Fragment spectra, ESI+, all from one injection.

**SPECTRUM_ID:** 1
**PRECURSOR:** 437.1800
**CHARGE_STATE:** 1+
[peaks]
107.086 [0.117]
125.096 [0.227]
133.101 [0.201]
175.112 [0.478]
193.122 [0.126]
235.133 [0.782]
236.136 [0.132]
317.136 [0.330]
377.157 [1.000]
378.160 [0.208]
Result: Ion C20H30NaO9+, likely [M+Na]+ of C20H30O9; structure open. Estimated probability 0.94. Retention 3.1 min.
Peak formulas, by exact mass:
  377.157 = C18H26NaO7+ (loss of C2H4O2)
  317.136 = C16H22NaO5+ (loss of C4H8O4)
  235.133 = C14H19O3+
  193.122 = C12H17O2+
  175.112 = C12H15O+
  133.101 = C10H13+
  125.096 = C8H13O+
  107.086 = C8H11+
Structure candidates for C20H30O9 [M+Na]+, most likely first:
  C=C(CCOC(C)=O)CC1CC(OC(C)=O)C(OC(C)=O)C(CCOC(C)=O)O1 (0.11)
  CC(=O)OC(C)CC(CC(CC1CC2CC(CC(=O)O2)O1)OC(C)=O)OC(C)=O (in silico) (0.09)
  CC(=O)OC(C)CC(CC(CC1CC(OC(C)=O)C=CO1)OC(C)=O)OC(C)=O (in silico) (0.05)
  C=CC(CC(COC(C)=O)OC(C)=O)OC(C=C)CC(COC(C)=O)OC(C)=O (0.04)
  something else (0.71)

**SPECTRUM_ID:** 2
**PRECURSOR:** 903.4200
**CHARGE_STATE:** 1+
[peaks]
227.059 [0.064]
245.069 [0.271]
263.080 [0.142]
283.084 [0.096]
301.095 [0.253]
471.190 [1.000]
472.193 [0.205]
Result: No annotation. Retention 3.1 min.

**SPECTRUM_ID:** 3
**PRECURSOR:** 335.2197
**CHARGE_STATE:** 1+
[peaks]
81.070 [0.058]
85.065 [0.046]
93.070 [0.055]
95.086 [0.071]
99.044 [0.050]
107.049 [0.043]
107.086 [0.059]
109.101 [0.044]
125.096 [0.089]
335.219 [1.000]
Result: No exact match. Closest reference: FA 18:3;O2 ([M+H-H2O]+ 293.2111), shifted by +42.0106 (+C2H2O). Ion formula C20H31O4+. The scaffold is a hypothesis. Retention 3.1 min.
Peak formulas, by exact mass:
  335.219 = precursor
  125.096 = C8H13O+
  109.101 = C8H13+
  107.086 = C8H11+
  107.049 = C7H7O+
  99.044 = C5H7O2+
  95.086 = C7H11+
  93.070 = C7H9+
  85.065 = C5H9O+
  81.070 = C6H9+

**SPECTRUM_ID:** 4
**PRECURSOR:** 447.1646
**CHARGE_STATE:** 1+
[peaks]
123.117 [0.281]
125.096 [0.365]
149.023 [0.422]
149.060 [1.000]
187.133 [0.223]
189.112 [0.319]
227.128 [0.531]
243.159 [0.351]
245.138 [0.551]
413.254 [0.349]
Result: The ion is C23H27O9+. Another ion of the same compound would help confirm this. Estimated probability 0.95. Retention 3.3 min.
Peak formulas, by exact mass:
  245.138 = C12H21O5+
  227.128 = C12H19O4+
  189.112 = C9H17O4+
  187.133 = C10H19O3+
  149.060 = C9H9O2+
  149.023 = C8H5O3+
  125.096 = C8H13O+
  123.117 = C9H15+

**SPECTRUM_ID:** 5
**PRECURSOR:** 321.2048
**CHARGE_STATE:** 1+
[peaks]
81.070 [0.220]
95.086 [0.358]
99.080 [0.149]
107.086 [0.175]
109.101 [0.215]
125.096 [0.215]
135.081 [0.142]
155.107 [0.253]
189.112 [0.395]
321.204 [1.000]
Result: Formula only (level 4): C19H28O4, [M+H]+. Retention 3.3 min.
Peak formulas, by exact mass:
  321.204 = precursor
  189.112 = C9H17O4+ (loss of C10H12)
  155.107 = C9H15O2+ (loss of C10H14O2)
  135.081 = C9H11O+ (loss of C10H18O3)
  125.096 = C8H13O+ (loss of C11H16O3)
  109.101 = C8H13+
  107.086 = C8H11+
  99.080 = C6H11O+
  95.086 = C7H11+
  81.070 = C6H9+

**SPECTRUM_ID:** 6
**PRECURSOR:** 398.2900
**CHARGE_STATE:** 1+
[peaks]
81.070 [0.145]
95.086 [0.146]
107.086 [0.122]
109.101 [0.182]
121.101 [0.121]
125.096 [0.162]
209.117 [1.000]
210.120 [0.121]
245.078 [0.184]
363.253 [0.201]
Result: Ion C22H40NO5+, likely [M+NH4]+ of C22H36O5; structure open. Estimated probability 0.97. Retention 4.0 min.
Peak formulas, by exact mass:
  363.253 = C22H35O4+ (loss of H2O + NH3)
  209.117 = C12H17O3+ (loss of C10H23NO2)
  125.096 = C8H13O+
  121.101 = C9H13+
  109.101 = C8H13+
  107.086 = C8H11+
  95.086 = C7H11+
  81.070 = C6H9+

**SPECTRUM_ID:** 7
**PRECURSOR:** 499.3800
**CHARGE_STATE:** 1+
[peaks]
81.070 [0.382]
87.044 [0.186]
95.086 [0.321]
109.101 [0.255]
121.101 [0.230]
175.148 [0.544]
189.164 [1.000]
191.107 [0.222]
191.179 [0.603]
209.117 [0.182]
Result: Level 3: related to the [M+H-H2O]+ ion of Katonic acid methyl ester, COC(=O)C1(C)CCC2(C)CCC3(C)C(=CCC4C5(C)CCC(O)C(C)(C)C5CCC43C)C2C1, with +CH2O2 (+46.0055 Da). Ion formula C32H51O4+. The link is tentative. Retention 5.2 min.
Peak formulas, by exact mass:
  191.179 = C14H23+
  191.107 = C12H15O2+
  189.164 = C14H21+
  175.148 = C13H19+
  121.101 = C9H13+
  109.101 = C8H13+
  95.086 = C7H11+
  81.070 = C6H9+

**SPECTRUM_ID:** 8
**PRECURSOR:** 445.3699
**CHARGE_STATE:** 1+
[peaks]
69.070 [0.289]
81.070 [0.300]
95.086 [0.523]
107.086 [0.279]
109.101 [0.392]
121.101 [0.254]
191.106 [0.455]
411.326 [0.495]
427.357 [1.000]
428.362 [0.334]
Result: Level 3: related to the [M+H]+ ion of Ergosterol peroxide, CC(C)C(C)C=CC(C)C1CCC2C1(C)CCC1C23C=CC2(CC(O)CCC12C)OO3, with +CH4 (+16.0313 Da). Formula C29H48O3, [M+H]+. The link is tentative. Retention 5.3 min.
Peak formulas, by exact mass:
  427.357 = C29H47O2+ (loss of H2O)
  411.326 = C28H43O2+ (loss of CH6O)
  191.106 = C12H15O2+
  121.101 = C9H13+
  109.101 = C8H13+
  107.086 = C8H11+
  95.086 = C7H11+
  81.070 = C6H9+
  69.070 = C5H9+

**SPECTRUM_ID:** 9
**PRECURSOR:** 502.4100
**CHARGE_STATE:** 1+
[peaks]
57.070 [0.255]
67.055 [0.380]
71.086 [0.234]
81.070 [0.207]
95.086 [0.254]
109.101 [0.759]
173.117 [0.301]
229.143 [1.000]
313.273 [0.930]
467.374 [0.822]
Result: Best ion formula, uncertain: C28H56NO6+. Retention 5.6 min.
Peak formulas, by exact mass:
  467.374 = C28H51O5+ (loss of H2O + NH3)
  313.273 = C19H37O3+ (loss of C9H19NO3)
  229.143 = C12H21O4+
  173.117 = C9H17O3+
  109.101 = C8H13+
  95.086 = C7H11+
  81.070 = C6H9+
  71.086 = C5H11+
  67.055 = C5H7+
  57.070 = C4H9+

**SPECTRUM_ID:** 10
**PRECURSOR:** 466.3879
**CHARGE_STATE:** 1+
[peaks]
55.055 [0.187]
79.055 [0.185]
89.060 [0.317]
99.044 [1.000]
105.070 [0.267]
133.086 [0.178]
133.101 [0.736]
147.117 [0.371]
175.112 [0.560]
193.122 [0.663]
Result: Ion C28H52NO4+, likely [M+NH4]+ of C28H48O4; structure open. Estimated probability 0.95. Retention 5.8 min.
Peak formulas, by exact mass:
  193.122 = C12H17O2+
  175.112 = C12H15O+
  147.117 = C11H15+
  133.101 = C10H13+
  105.070 = C8H9+
  99.044 = C5H7O2+
  79.055 = C6H7+
  55.055 = C4H7+

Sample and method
Sample origin: Homo sapiens
Acquired on: Q Exactive
Sample metadata: extract: ethanol-water (9:1); time: day 6; method: C18 reverse phase, positive ESI, Q Exactive; material: arm skin swab
